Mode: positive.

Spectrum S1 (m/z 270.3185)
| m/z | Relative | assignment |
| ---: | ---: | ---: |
| 85.103 | 68 |  |
| 102.128 | 92 | C6H16N+ (C12H24 lost) |
| 117.068 | 50 |  |
| 144.928 | 71 |  |
| 176.937 | 50 |  |
| 184.206 | 69 | C12H26N+ (C6H14 lost) |
| 186.220 | 420 | C12H28N+ (C6H12 lost) |
| 187.223 | 80 |  |
| 270.316 | 1000 | precursor |
Ion formula C18H40N+; adduct and structure open. Likely class: Organonitrogen compounds. RT 382 s.

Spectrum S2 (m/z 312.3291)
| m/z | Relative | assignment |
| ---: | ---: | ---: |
| 83.086 | 77 | C6H11+ |
| 86.060 | 41 | C4H8NO+ |
| 88.077 | 178 | C4H10NO+ |
| 97.101 | 117 | C7H13+ |
| 102.091 | 209 | C5H12NO+ |
| 107.092 | 45 |  |
| 114.093 | 46 |  |
| 116.104 | 41 |  |
| 121.099 | 69 | C9H13+ (C11H29NO lost) |
| 130.122 | 111 | C7H16NO+ (C13H26 lost) |
| 184.888 | 67 |  |
| 256.259 | 37 | C16H34NO+ (C4H8 lost) |
| 312.326 | 1000 | precursor |
Ion C20H42NO+, likely [M+H]+ of C20H41NO; structure open. RT 591 s.
Candidates for C20H41NO [M+H]+, with the chance of each: 21% Icosanamide, CCCCCCCCCCCCCCCCCCCC(N)=O | 5% 3,7,11,15-tetramethylhexadecanamide, CC(C)CCCC(C)CCCC(C)CCCC(C)CC(N)=O | 74% other

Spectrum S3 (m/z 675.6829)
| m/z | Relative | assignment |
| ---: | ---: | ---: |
| 95.085 | 35 |  |
| 97.101 | 59 | C7H13+ |
| 109.103 | 54 |  |
| 111.084 | 34 |  |
| 121.101 | 38 |  |
| 123.117 | 45 | C9H15+ |
| 125.131 | 39 |  |
| 135.120 | 45 |  |
| 137.131 | 36 |  |
| 139.113 | 46 | C9H15O+ |
| 181.195 | 48 | C13H25+ |
| 254.247 | 34 |  |
| 303.308 | 86 |  |
| 304.304 | 44 |  |
| 321.316 | 339 | C22H41O+ |
| 322.322 | 45 |  |
| 338.342 | 1000 | C22H44NO+ |
| 339.347 | 230 |  |
Ion formula C44H87N2O2+; adduct and structure open. Likely class: Fatty Acyls. RT 592 s.

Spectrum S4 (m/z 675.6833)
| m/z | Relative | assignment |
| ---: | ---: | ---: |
| 83.085 | 32 |  |
| 95.084 | 33 |  |
| 97.101 | 43 | C7H13+ |
| 109.100 | 39 |  |
| 111.116 | 75 | C8H15+ |
| 114.091 | 47 | C6H12NO+ |
| 121.102 | 35 |  |
| 135.117 | 32 |  |
| 149.133 | 51 | C11H17+ |
| 156.138 | 38 |  |
| 170.155 | 34 |  |
| 303.304 | 117 | C22H39+ |
| 304.311 | 40 |  |
| 321.315 | 307 | C22H41O+ |
| 322.319 | 57 |  |
| 338.342 | 1000 | C22H44NO+ |
| 339.345 | 238 |  |
| 340.347 | 49 |  |
Ion formula C44H87N2O2+; adduct and structure open. Likely class: Fatty Acyls. RT 593 s.

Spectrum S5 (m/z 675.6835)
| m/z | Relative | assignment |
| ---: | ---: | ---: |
| 83.086 | 48 | C6H11+ |
| 97.101 | 44 | C7H13+ |
| 100.075 | 29 |  |
| 114.091 | 29 |  |
| 128.108 | 27 |  |
| 135.116 | 32 |  |
| 142.123 | 27 |  |
| 149.133 | 32 |  |
| 212.200 | 37 |  |
| 240.232 | 30 |  |
| 268.265 | 28 |  |
| 303.305 | 111 | C22H39+ |
| 304.310 | 28 |  |
| 321.315 | 234 | C22H41O+ |
| 322.319 | 66 |  |
| 338.342 | 1000 | C22H44NO+ |
| 339.345 | 257 |  |
| 340.348 | 30 |  |
Ion formula C44H87N2O2+; adduct and structure open. Likely class: Fatty Acyls. RT 594 s.

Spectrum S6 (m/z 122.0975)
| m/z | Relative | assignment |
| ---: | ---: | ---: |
| 65.038 | 97 | C5H5+ (C3H7N lost) |
| 66.034 | 45 | C4H4N+ (C4H8 lost) |
| 77.039 | 245 | C6H5+ (C2H7N lost) |
| 78.034 | 79 | C5H4N+ (C3H8 lost) |
| 79.054 | 389 | C6H7+ (C2H5N lost) |
| 80.051 | 80 |  |
| 81.036 | 44 |  |
| 83.061 | 60 |  |
| 92.049 | 112 | C6H6N+ (C2H6 lost) |
| 95.049 | 71 |  |
| 96.045 | 52 |  |
| 104.050 | 40 |  |
| 105.045 | 90 |  |
| 106.065 | 1000 | C7H8N+ (CH4 lost) |
| 107.072 | 486 |  |
| 108.072 | 54 |  |
| 120.080 | 509 |  |
| 122.096 | 551 | precursor |
Ion C8H12N+, likely [M+H]+ of C8H11N; structure open. Likely class: Pyridines and derivatives. RT 788 s.
Candidates for C8H11N [M+H]+, with the chance of each: 38% 2,4,6-Trimethylpyridine, Cc1cc(C)nc(C)c1 | 4% 2,3,6-trimethylpyridine, Cc1ccc(C)c(C)n1 | 58% other

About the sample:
Instrument: maXis
This injection: run type: blank
Data set: IBD Severity Part 2 Human Samples
